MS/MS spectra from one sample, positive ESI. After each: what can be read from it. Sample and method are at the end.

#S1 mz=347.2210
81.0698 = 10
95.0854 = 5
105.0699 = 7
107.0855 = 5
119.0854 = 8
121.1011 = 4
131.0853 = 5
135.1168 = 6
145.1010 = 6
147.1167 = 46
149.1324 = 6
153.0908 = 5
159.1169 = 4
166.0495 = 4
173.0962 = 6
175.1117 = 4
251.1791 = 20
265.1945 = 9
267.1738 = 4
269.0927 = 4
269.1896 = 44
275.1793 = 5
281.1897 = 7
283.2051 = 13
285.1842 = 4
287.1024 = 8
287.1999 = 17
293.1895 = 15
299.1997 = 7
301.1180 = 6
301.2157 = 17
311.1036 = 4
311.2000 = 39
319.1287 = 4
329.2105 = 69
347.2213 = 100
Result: Composition C21H31O4+; not identified further. Likely class: Steroids and steroid derivatives. (p = 1.00). Retention time: 9.5 min.
Peaks:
  347.2213 precursor
  329.2105 C21H29O3+ loss of H2O
  311.2000 C21H27O2+ loss of 2 H2O
  301.2157 C20H29O2+ loss of CH2O2
  299.1997 C20H27O2+ loss of CH4O2
  293.1895 C21H25O+ loss of 3 H2O
  287.1999 C19H27O2+ loss of C2H4O2
  285.1842 C19H25O2+ loss of C2H6O2
  283.2051 C20H27O+ loss of CH2O2 + H2O
  281.1897 C20H25O+ loss of CH6O3
  275.1793 C21H23+ loss of H8O4
  269.1896 C19H25O+ loss of C2H6O3
  267.1738 C19H23O+ loss of C2H8O3
  265.1945 C20H25+ loss of CH6O4
  251.1791 C19H23+ loss of C2H8O4
  175.1117 C12H15O+
  173.0962 C12H13O+
  159.1169 C12H15+
  153.0908 C9H13O2+
  149.1324 C11H17+
  147.1167 C11H15+
  145.1010 C11H13+
  135.1168 C10H15+
  131.0853 C10H11+
  121.1011 C9H13+
  119.0854 C9H11+
  107.0855 C8H11+
  105.0699 C8H9+
  95.0854 C7H11+
  81.0698 C6H9+

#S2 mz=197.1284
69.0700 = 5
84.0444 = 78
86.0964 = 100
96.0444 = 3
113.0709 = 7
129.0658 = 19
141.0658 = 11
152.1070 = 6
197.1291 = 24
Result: Composition C10H17N2O2+; not identified further. Likely class: Carboxylic acids and derivatives. (p = 0.93). Retention time: 9.5 min.
Peaks:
  197.1291 precursor
  152.1070 C9H14NO+ loss of CH3NO
  141.0658 C6H9N2O2+ loss of C4H8
  129.0658 C5H9N2O2+ loss of C5H8
  113.0709 C5H9N2O+ loss of C5H8O
  86.0964 C5H12N+
  84.0444 C4H6NO+
  69.0700 C5H9+

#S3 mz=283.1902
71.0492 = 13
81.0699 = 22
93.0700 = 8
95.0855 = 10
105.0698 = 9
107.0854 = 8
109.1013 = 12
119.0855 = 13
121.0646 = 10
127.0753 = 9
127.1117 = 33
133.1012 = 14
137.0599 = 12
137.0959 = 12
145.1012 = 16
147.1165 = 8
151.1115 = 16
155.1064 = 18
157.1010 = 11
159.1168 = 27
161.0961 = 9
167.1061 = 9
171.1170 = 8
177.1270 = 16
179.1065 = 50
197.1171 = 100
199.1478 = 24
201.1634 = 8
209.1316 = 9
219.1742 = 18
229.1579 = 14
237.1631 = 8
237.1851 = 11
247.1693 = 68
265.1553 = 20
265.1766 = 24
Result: Composition C16H27O4+; not identified further. (p = 0.99). Retention time: 9.5 min.
Peaks:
  247.1693 C16H23O2+ loss of 2 H2O
  237.1851 C15H25O2+ loss of CH2O2
  229.1579 C16H21O+ loss of 3 H2O
  219.1742 C15H23O+ loss of CH2O2 + H2O
  201.1634 C15H21+ loss of CH6O4
  199.1478 C15H19+ loss of CH8O4
  197.1171 C11H17O3+ loss of C5H10O
  179.1065 C11H15O2+
  177.1270 C12H17O+
  171.1170 C13H15+
  167.1061 C10H15O2+
  155.1064 C9H15O2+
  151.1115 C10H15O+
  147.1165 C11H15+
  145.1012 C11H13+
  137.0959 C9H13O+
  137.0599 C8H9O2+
  133.1012 C10H13+
  127.1117 C8H15O+
  127.0753 C7H11O2+
  121.0646 C8H9O+
  119.0855 C9H11+
  109.1013 C8H13+
  107.0854 C8H11+
  105.0698 C8H9+
  95.0855 C7H11+
  93.0700 C7H9+
  81.0699 C6H9+
  71.0492 C4H7O+

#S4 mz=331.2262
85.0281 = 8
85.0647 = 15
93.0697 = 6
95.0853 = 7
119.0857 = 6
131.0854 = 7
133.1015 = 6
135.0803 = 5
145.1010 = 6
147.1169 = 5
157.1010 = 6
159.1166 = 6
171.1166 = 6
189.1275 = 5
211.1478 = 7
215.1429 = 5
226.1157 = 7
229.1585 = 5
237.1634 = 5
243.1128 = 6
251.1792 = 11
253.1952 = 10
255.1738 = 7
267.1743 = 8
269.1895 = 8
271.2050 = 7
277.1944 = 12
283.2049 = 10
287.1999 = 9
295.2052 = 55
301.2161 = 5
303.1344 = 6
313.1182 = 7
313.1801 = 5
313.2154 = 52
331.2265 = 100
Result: Composition C21H31O3+; not identified further. (p = 1.00). Retention time: 9.4 min.
Peaks:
  331.2265 precursor
  313.2154 C21H29O2+ loss of H2O
  301.2161 C20H29O2+ loss of CH2O
  295.2052 C21H27O+ loss of 2 H2O
  287.1999 C19H27O2+ loss of C2H4O
  283.2049 C20H27O+ loss of CH4O2
  277.1944 C21H25+ loss of 3 H2O
  271.2050 C19H27O+ loss of C2H4O2
  269.1895 C19H25O+ loss of C2H6O2
  267.1743 C19H23O+ loss of C2H8O2
  255.1738 C18H23O+ loss of C3H8O2
  253.1952 C19H25+ loss of C2H6O3
  251.1792 C19H23+ loss of C2H8O3
  237.1634 C18H21+ loss of C3H10O3
  229.1585 C16H21O+
  215.1429 C15H19O+
  211.1478 C16H19+
  189.1275 C13H17O+
  171.1166 C13H15+
  159.1166 C12H15+
  157.1010 C12H13+
  147.1169 C11H15+
  145.1010 C11H13+
  135.0803 C9H11O+
  133.1015 C10H13+
  131.0854 C10H11+
  119.0857 C9H11+
  95.0853 C7H11+
  93.0697 C7H9+
  85.0647 C5H9O+
  85.0281 C4H5O2+
Structure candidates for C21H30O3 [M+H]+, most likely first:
  4% 11alpha,12alpha-Epoxy-5beta-pregnane-3,20-dione, CC(=O)C1CCC2C3CCC4CC(=O)CCC4(C)C3C3OC3C12C
  4% CC(=O)C1CCC2C3CC(CO)C4=CC(=O)CCC4C3CCC12C
  4% CC(=O)C1CCC2C3CC4OCC5(CCC(O)C=C45)C3CCC12C
  88% something else

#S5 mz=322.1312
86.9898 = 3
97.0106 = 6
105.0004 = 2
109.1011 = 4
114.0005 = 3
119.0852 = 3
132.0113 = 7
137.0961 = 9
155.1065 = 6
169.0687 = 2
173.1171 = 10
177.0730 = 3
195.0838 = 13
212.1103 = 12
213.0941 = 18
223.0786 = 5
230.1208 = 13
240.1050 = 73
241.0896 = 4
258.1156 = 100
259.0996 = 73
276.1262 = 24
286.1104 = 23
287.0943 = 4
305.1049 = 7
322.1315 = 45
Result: Likely formula C13H23NO6S ([M+H]+, ion C13H24NO6S+). Likely class: Carboxylic acids and derivatives. (p = 0.97). Retention time: 9.4 min.
Peaks:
  322.1315 precursor
  305.1049 C13H21O6S+ loss of NH3
  286.1104 C13H20NO4S+ loss of 2 H2O
  276.1262 C12H22NO4S+ loss of CH2O2
  259.0996 C12H19O4S+ loss of CH5NO2
  258.1156 C12H20NO3S+ loss of CH2O2 + H2O
  240.1050 C12H18NO2S+ loss of CH6O4
  230.1208 C11H20NO2S+ loss of C2H4O4
  223.0786 C12H15O2S+ loss of CH9NO4
  213.0941 C11H17O2S+
  212.1103 C11H18NOS+
  195.0838 C11H15OS+
  173.1171 C9H17O3+
  155.1065 C9H15O2+
  137.0961 C9H13O+
  132.0113 C4H6NO2S+
  109.1011 C8H13+
  97.0106 C5H5S+

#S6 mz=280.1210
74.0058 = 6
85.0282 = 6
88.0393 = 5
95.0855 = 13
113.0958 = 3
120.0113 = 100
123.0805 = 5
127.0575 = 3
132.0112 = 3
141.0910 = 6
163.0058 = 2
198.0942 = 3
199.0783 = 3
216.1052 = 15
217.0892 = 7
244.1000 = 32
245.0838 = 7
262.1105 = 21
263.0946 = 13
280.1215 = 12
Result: Likely formula C11H21NO5S ([M+H]+, ion C11H22NO5S+). Likely class: Carboxylic acids and derivatives. (p = 0.99). Retention time: 9.4 min.
Peaks:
  280.1215 precursor
  263.0946 C11H19O5S+ loss of NH3
  262.1105 C11H20NO4S+ loss of H2O
  245.0838 C11H17O4S+ loss of H2O + NH3
  244.1000 C11H18NO3S+ loss of 2 H2O
  217.0892 C10H17O3S+ loss of CH5NO2
  216.1052 C10H18NO2S+ loss of CH2O2 + H2O
  141.0910 C8H13O2+
  123.0805 C8H11O+
  120.0113 C3H6NO2S+
  95.0855 C7H11+
  88.0393 C3H6NO2+
  85.0282 C4H5O2+
  74.0058 C2H4NS+
Structure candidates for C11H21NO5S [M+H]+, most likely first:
  15% CCCCCC(O)C(SCC(N)C(=O)O)C(=O)O (in silico)
  85% something else

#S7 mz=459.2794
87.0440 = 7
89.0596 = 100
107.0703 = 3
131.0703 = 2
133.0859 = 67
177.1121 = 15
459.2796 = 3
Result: Best structure, with high confidence: decaethylene glycol, OCCOCCOCCOCCOCCOCCOCCOCCOCCOCCO (C20H42O11, [M+H]+). (p = 0.92). Retention time: 9.5 min.
Peaks:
  459.2796 precursor
  177.1121 C8H17O4+ (*CCOCCOCCOCCO)
  133.0859 C6H13O3+ (*CCOCCOCCO)
  89.0596 C4H9O2+ (*CCOCCO)
  87.0440 C4H7O2+
Structure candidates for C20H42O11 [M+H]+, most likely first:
  92% decaethylene glycol, OCCOCCOCCOCCOCCOCCOCCOCCOCCOCCO
  8% something else

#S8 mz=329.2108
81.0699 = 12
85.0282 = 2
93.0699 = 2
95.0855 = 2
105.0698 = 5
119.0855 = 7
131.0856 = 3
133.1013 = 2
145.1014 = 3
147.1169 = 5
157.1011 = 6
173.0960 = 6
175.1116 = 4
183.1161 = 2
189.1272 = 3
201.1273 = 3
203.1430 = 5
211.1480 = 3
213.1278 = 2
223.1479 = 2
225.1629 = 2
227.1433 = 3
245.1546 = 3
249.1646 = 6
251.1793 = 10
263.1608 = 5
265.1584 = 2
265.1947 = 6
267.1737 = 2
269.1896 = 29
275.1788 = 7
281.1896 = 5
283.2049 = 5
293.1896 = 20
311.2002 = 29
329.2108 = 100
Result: Composition C21H29O3+; not identified further. Likely class: Steroids and steroid derivatives. (p = 1.00). Retention time: 9.5 min.
Peaks:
  329.2108 precursor
  311.2002 C21H27O2+ loss of H2O
  293.1896 C21H25O+ loss of 2 H2O
  283.2049 C20H27O+ loss of CH2O2
  281.1896 C20H25O+ loss of CH4O2
  275.1788 C21H23+ loss of 3 H2O
  269.1896 C19H25O+ loss of C2H4O2
  267.1737 C19H23O+ loss of C2H6O2
  265.1947 C20H25+ loss of CH2O2 + H2O
  265.1584 C19H21O+ loss of C2H8O2
  251.1793 C19H23+ loss of C2H6O3
  249.1646 C19H21+ loss of C2H8O3
  245.1546 C16H21O2+ loss of C5H8O
  227.1433 C16H19O+
  225.1629 C17H21+
  223.1479 C17H19+
  213.1278 C15H17O+
  211.1480 C16H19+
  203.1430 C14H19O+
  201.1273 C14H17O+
  189.1272 C13H17O+
  183.1161 C14H15+
  175.1116 C12H15O+
  173.0960 C12H13O+
  157.1011 C12H13+
  147.1169 C11H15+
  145.1014 C11H13+
  133.1013 C10H13+
  131.0856 C10H11+
  119.0855 C9H11+
  105.0698 C8H9+
  95.0855 C7H11+
  93.0699 C7H9+
  85.0282 C4H5O2+
  81.0699 C6H9+

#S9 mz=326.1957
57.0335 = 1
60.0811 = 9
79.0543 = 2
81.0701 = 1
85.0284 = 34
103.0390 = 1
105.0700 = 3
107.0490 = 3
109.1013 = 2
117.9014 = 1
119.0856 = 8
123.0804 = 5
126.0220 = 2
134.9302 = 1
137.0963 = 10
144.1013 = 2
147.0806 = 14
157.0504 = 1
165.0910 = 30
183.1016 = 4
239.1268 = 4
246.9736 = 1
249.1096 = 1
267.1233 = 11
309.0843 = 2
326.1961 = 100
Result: acylcarnitine; CAR 10:3;O; C17H27NO5; [M+H]+. Only the carbons, unsaturation and extra oxygens of the chain are known. Retention time: 9.5 min.
Peaks:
  326.1961 precursor
  267.1233 C14H19O5+ loss of C3H9N
  239.1268 C13H19O4+ loss of C4H9NO
  183.1016 C10H15O3+
  165.0910 C10H13O2+
  147.0806 C10H11O+
  144.1013 C7H14NO2+
  137.0963 C9H13O+
  123.0804 C8H11O+
  119.0856 C9H11+
  109.1013 C8H13+
  107.0490 C7H7O+
  105.0700 C8H9+
  103.0390 C4H7O3+
  85.0284 C4H5O2+
  79.0543 C6H7+
  60.0811 C3H10N+

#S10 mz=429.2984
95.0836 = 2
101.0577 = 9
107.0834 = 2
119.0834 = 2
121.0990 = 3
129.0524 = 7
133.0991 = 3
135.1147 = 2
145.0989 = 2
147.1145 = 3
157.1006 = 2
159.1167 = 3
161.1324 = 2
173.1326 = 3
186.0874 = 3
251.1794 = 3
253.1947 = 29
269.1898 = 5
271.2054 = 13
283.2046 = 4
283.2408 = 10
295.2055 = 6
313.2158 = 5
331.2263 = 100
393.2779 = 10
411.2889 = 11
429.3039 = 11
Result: Ion formula probably C27H41O4+. (p = 0.85). Retention time: 9.5 min.
Peaks:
  429.3039 precursor
  411.2889 C27H39O3+ loss of H2O
  393.2779 C27H37O2+ loss of 2 H2O
  331.2263 C21H31O3+ loss of C6H10O
  313.2158 C21H29O2+
  295.2055 C21H27O+
  283.2408 C21H31+
  283.2046 C20H27O+
  271.2054 C19H27O+
  269.1898 C19H25O+
  253.1947 C19H25+

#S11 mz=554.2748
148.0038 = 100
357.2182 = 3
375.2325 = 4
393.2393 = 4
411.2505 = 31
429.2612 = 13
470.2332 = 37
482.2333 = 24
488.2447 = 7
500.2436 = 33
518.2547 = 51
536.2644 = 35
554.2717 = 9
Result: Likely formula C26H45NO8S ([M+Na]+, ion C26H45NNaO8S+). (p = 0.94). Retention time: 9.5 min.
Peaks:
  554.2717 precursor
  536.2644 C26H43NNaO7S+ loss of H2O
  429.2612 C24H38NaO5+
  375.2325 C21H36NaO2S+
Structure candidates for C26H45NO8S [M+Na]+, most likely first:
  8% CC(CCC(=O)NCCS(=O)(=O)O)C1CCC2C3C(O)C(O)C4CC(O)CCC4(C)C3CC(O)C12C (in silico)
  4% CC(CCC(=O)NCCS(=O)(=O)O)C1CCC2C3C(O)CC4C(O)C(O)CCC4(C)C3CC(O)C12C
  88% something else

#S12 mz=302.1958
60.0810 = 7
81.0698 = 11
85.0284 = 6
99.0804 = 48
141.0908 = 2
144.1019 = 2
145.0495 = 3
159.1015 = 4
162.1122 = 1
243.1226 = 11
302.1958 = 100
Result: Likely formula C15H27NO5 ([M+H]+, ion C15H28NO5+). (p = 0.94). Retention time: 9.6 min.
Peaks:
  302.1958 precursor
  243.1226 C12H19O5+ loss of C3H9N
  159.1015 C8H15O3+
  145.0495 C6H9O4+
  99.0804 C6H11O+
  85.0284 C4H5O2+
  81.0698 C6H9+
  60.0810 C3H10N+
Structure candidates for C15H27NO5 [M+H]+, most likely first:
  12% CC1CCCC(CC(=O)OC(CC(=O)[O-])C[N+](C)(C)C)O1 (in silico)
  3% CCC1CCC(CC(=O)OC(CC(=O)[O-])C[N+](C)(C)C)O1 (in silico)
  85% something else

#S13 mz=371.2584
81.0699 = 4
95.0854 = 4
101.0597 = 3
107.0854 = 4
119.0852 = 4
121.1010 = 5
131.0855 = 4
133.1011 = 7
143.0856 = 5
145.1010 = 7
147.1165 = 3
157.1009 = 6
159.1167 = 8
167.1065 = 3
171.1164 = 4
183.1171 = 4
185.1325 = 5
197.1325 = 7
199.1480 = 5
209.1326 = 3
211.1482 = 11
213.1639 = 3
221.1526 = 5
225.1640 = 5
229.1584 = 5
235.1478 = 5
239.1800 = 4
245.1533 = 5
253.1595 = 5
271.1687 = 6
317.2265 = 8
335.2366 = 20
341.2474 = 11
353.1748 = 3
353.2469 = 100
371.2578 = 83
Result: Composition C24H35O3+; not identified further. Likely class: Steroids and steroid derivatives. (p = 1.00). Retention time: 9.5 min.
Peaks:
  371.2578 precursor
  353.2469 C24H33O2+ loss of H2O
  341.2474 C23H33O2+ loss of CH2O
  335.2366 C24H31O+ loss of 2 H2O
  317.2265 C24H29+ loss of 3 H2O
  271.1687 C18H23O2+
  253.1595 C18H21O+
  245.1533 C16H21O2+
  239.1800 C18H23+
  229.1584 C16H21O+
  225.1640 C17H21+
  221.1526 C14H21O2+
  211.1482 C16H19+
  199.1480 C15H19+
  197.1325 C15H17+
  185.1325 C14H17+
  171.1164 C13H15+
  159.1167 C12H15+
  157.1009 C12H13+
  145.1010 C11H13+
  143.0856 C11H11+
  133.1011 C10H13+
  131.0855 C10H11+
  121.1010 C9H13+
  119.0852 C9H11+
  107.0854 C8H11+

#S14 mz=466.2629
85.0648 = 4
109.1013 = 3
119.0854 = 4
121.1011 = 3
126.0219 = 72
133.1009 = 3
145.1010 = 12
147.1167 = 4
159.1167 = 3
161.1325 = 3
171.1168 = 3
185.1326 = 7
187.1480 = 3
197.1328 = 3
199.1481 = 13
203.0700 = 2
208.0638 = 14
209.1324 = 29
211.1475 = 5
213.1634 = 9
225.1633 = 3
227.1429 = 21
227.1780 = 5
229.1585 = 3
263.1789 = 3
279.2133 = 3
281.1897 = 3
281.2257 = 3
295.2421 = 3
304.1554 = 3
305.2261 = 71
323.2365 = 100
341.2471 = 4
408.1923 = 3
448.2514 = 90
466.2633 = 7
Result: Level 3: related to the [M+H-2H2O]+ ion of Taurocholic acid, CC(CCC(=O)NCCS(=O)(=O)O)C1CCC2C3C(O)CC4CC(O)CCC4(C)C3CC(O)C12C, with -CH2 (-14.0157 Da). That gives C25H40NO5S+. Treat the relationship as a lead only. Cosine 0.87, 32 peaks. Retention time: 9.5 min.
Peaks:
  466.2633 precursor
  448.2514 C25H38NO4S+ loss of H2O
  323.2365 C23H31O+
  305.2261 C23H29+
  295.2421 C22H31+
  281.2257 C21H29+
  281.1897 C20H25O+
  229.1585 C16H21O+
  227.1429 C16H19O+
  225.1633 C17H21+
  213.1634 C16H21+
  211.1475 C16H19+
  209.1324 C16H17+
  208.0638 C7H14NO4S+
  199.1481 C15H19+
  197.1328 C15H17+
  187.1480 C14H19+
  185.1326 C14H17+
  171.1168 C13H15+
  161.1325 C12H17+
  159.1167 C12H15+
  147.1167 C11H15+
  145.1010 C11H13+
  133.1009 C10H13+
  126.0219 C2H8NO3S+
  119.0854 C9H11+
  109.1013 C8H13+
  85.0648 C5H9O+

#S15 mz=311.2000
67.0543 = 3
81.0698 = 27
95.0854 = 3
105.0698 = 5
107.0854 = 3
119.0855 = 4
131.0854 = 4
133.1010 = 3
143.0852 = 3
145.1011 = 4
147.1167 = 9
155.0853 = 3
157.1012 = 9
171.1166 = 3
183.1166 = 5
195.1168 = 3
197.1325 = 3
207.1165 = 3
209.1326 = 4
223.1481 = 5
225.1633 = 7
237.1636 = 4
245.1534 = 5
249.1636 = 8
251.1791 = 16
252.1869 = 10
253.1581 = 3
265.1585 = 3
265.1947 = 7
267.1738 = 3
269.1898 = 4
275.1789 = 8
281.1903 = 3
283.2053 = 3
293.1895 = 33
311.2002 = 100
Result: Composition C21H27O2+; not identified further. Likely class: Steroids and steroid derivatives. (p = 1.00). Retention time: 9.5 min.
Peaks:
  311.2002 precursor
  293.1895 C21H25O+ loss of H2O
  283.2053 C20H27O+ loss of CO
  281.1903 C20H25O+ loss of CH2O
  275.1789 C21H23+ loss of 2 H2O
  269.1898 C19H25O+ loss of C2H2O
  267.1738 C19H23O+ loss of C2H4O
  265.1947 C20H25+ loss of CH2O2
  265.1585 C19H21O+ loss of C2H6O
  253.1581 C18H21O+ loss of C3H6O
  252.1869 C19H24+•
  251.1791 C19H23+ loss of C2H4O2
  249.1636 C19H21+ loss of C2H6O2
  245.1534 C16H21O2+ loss of C5H6
  237.1636 C18H21+ loss of C3H6O2
  225.1633 C17H21+ loss of C4H6O2
  223.1481 C17H19+ loss of C4H8O2
  209.1326 C16H17+
  207.1165 C16H15+
  197.1325 C15H17+
  195.1168 C15H15+
  183.1166 C14H15+
  171.1166 C13H15+
  157.1012 C12H13+
  155.0853 C12H11+
  147.1167 C11H15+
  145.1011 C11H13+
  143.0852 C11H11+
  133.1010 C10H13+
  131.0854 C10H11+
  119.0855 C9H11+
  107.0854 C8H11+
  105.0698 C8H9+
  95.0854 C7H11+
  81.0698 C6H9+
  67.0543 C5H7+

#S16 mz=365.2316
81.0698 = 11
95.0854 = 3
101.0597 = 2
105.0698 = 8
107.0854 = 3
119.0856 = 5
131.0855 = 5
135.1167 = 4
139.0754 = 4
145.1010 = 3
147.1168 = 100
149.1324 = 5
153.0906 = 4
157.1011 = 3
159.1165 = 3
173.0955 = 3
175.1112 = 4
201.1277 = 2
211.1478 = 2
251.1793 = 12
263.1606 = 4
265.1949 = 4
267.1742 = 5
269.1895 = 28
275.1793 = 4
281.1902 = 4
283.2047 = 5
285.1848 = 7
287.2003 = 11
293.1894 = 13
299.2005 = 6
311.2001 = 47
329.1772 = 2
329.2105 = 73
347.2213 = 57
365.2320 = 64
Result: Composition C21H33O5+; not identified further. (p = 1.00). Retention time: 9.4 min.
Peaks:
  365.2320 precursor
  347.2213 C21H31O4+ loss of H2O
  329.2105 C21H29O3+ loss of 2 H2O
  311.2001 C21H27O2+ loss of 3 H2O
  299.2005 C20H27O2+ loss of CH6O3
  293.1894 C21H25O+ loss of H8O4
  287.2003 C19H27O2+ loss of C2H6O3
  285.1848 C19H25O2+ loss of C2H8O3
  283.2047 C20H27O+ loss of CH6O4
  281.1902 C20H25O+ loss of CH8O4
  275.1793 C21H23+ loss of H10O5
  269.1895 C19H25O+ loss of C2H8O4
  267.1742 C19H23O+ loss of C2H10O4
  251.1793 C19H23+
  149.1324 C11H17+
  147.1168 C11H15+
  131.0855 C10H11+
  119.0856 C9H11+
  105.0698 C8H9+
  81.0698 C6H9+

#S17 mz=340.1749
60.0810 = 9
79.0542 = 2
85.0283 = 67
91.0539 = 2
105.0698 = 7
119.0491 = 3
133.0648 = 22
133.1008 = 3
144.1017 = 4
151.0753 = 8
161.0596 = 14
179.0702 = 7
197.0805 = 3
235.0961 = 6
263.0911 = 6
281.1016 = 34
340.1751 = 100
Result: Composition C17H26NO6+; not identified further. Likely class: Fatty Acyls. (p = 1.00). Retention time: 9.4 min.
Peaks:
  340.1751 precursor
  281.1016 C14H17O6+ loss of C3H9N
  263.0911 C14H15O5+ loss of C3H11NO
  235.0961 C13H15O4+
  197.0805 C10H13O4+
  179.0702 C10H11O3+
  161.0596 C10H9O2+
  151.0753 C9H11O2+
  144.1017 C7H14NO2+
  133.1008 C10H13+
  133.0648 C9H9O+
  119.0491 C8H7O+
  105.0698 C8H9+
  85.0283 C4H5O2+
  60.0810 C3H10N+

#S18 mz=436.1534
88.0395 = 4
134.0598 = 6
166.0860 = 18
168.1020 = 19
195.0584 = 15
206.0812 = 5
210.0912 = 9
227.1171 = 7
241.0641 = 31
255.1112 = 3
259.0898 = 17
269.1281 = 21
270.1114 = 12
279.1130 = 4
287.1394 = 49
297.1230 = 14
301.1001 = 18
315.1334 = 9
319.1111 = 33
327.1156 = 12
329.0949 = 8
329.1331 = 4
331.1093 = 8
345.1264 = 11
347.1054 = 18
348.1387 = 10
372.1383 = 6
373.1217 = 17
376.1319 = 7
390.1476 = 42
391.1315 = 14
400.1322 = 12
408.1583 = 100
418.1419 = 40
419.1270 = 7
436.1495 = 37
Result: Likely formula C20H25N3O6S ([M+H]+, ion C20H26N3O6S+). Likely class: Carboxylic acids and derivatives. (p = 0.97). Retention time: 9.5 min.
Peaks:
  436.1495 precursor
  419.1270 C20H23N2O6S+ loss of NH3
  418.1419 C20H24N3O5S+ loss of H2O
  408.1583 C19H26N3O5S+ loss of CO
  400.1322 C20H22N3O4S+ loss of 2 H2O
  391.1315 C19H23N2O5S+ loss of CH3NO
  390.1476 C19H24N3O4S+ loss of CH2O2
  376.1319 C18H22N3O4S+ loss of C2H4O2
  373.1217 C19H21N2O4S+ loss of CH5NO2
  372.1383 C19H22N3O3S+ loss of CH2O2 + H2O
  347.1054 C17H19N2O4S+ loss of C3H7NO2
  345.1264 C18H21N2O3S+ loss of C2H5NO3
  329.0949 C17H17N2O3S+
  327.1156 C18H19N2O2S+
  319.1111 C16H19N2O3S+
  315.1334 C17H19N2O4+
  301.1001 C16H17N2O2S+
  297.1230 C17H17N2O3+
  287.1394 C16H19N2O3+
  269.1281 C16H17N2O2+
  259.0898 C14H15N2OS+
  227.1171 C14H15N2O+
  206.0812 C11H12NO3+
  195.0584 C9H11N2OS+
  168.1020 C9H14NO2+
  166.0860 C9H12NO2+
  134.0598 C8H8NO+

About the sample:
Species: Homo sapiens
Method: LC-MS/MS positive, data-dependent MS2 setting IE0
Material: meconium
Dataset: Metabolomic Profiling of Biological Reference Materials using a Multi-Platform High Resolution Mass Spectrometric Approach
